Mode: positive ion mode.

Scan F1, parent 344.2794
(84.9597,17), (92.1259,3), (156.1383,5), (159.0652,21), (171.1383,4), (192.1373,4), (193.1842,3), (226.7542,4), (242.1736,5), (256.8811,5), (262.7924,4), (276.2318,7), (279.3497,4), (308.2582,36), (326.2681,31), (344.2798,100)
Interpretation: The ion is C19H38NO4+. tR 4.0 min.
Peak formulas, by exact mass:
344.2798 C19H38NO4+ (precursor)
326.2681 C19H36NO3+ loss of H2O
308.2582 C19H34NO2+ loss of 2 H2O
276.2318 C18H30NO+ loss of CH8O3
171.1383 C10H19O2+
159.0652 C7H11O4+
156.1383 C9H18NO+

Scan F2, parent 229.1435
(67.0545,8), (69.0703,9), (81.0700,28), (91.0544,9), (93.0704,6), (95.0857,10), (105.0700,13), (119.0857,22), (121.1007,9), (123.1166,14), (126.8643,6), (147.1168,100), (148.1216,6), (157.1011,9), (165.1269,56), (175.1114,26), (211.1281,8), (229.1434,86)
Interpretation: [M+H]+ of C12H20O4. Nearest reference: FA 12:2;O2; the fit is partial. Belongs to fatty acid. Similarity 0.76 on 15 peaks. tR 4.1 min.
Peak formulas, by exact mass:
229.1434 C12H21O4+ (precursor)
175.1114 C12H15O+ loss of 3 H2O
165.1269 C11H17O+ loss of CH2O2 + H2O
157.1011 C12H13+ loss of H8O4
147.1168 C11H15+ loss of CH6O4
123.1166 C9H15+
121.1007 C9H13+
119.0857 C9H11+
105.0700 C8H9+
95.0857 C7H11+
93.0704 C7H9+
91.0544 C7H7+
81.0700 C6H9+
69.0703 C5H9+
67.0545 C5H7+

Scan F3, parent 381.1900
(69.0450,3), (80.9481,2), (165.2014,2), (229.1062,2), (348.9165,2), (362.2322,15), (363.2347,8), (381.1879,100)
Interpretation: Not annotated. tR 4.2 min.

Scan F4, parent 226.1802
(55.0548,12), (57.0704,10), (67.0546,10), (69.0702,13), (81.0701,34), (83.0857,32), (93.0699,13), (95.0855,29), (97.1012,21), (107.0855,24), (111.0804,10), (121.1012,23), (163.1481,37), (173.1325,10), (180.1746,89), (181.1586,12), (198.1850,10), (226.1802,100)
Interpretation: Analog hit: FA 13:1;O2 | [M+H-H2O]+ | delta -0.9840 | +HN -O. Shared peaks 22, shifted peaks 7. Ion formula C13H24NO2+. Reads as O replaced by NH (such as acid to amide). The scaffold is a hypothesis. tR 4.3 min.
Peak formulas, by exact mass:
226.1802 C13H24NO2+ (precursor)
181.1586 C12H21O+ loss of CH3NO
180.1746 C12H22N+ loss of CH2O2
163.1481 C12H19+ loss of CH5NO2
121.1012 C9H13+
111.0804 C7H11O+
107.0855 C8H11+
97.1012 C7H13+
95.0855 C7H11+
93.0699 C7H9+
83.0857 C6H11+
81.0701 C6H9+
69.0702 C5H9+
67.0546 C5H7+
57.0704 C4H9+
55.0548 C4H7+

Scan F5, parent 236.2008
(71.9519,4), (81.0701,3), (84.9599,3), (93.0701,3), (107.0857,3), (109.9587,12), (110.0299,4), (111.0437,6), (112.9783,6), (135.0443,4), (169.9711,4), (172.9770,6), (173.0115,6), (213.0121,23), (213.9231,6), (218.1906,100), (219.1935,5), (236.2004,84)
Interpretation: The ion is C15H26NO+. tR 4.3 min.
Peak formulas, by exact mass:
236.2004 C15H26NO+ (precursor)
218.1906 C15H24N+ loss of H2O

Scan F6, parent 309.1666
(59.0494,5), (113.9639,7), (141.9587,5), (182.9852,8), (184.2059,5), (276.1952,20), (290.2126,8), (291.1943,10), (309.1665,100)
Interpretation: No confident match or formula. tR 4.4 min.

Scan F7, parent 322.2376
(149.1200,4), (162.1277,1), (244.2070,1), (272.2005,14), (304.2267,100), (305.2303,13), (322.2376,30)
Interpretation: Likely formula C19H31NO3 ([M+H]+, ion C19H32NO3+). tR 4.4 min.
Peak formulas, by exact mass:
322.2376 C19H32NO3+ (precursor)
304.2267 C19H30NO2+ loss of H2O
272.2005 C18H26NO+ loss of CH6O2

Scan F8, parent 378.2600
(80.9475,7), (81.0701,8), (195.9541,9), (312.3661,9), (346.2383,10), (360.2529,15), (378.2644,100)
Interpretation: Unassigned. tR 4.4 min.

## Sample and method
Acquired on: Q Exactive
This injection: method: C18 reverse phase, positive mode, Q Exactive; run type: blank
Project: ONR Primary - plasma
Keywords: sleep, GNPS, plasma, metabolomics
Accession: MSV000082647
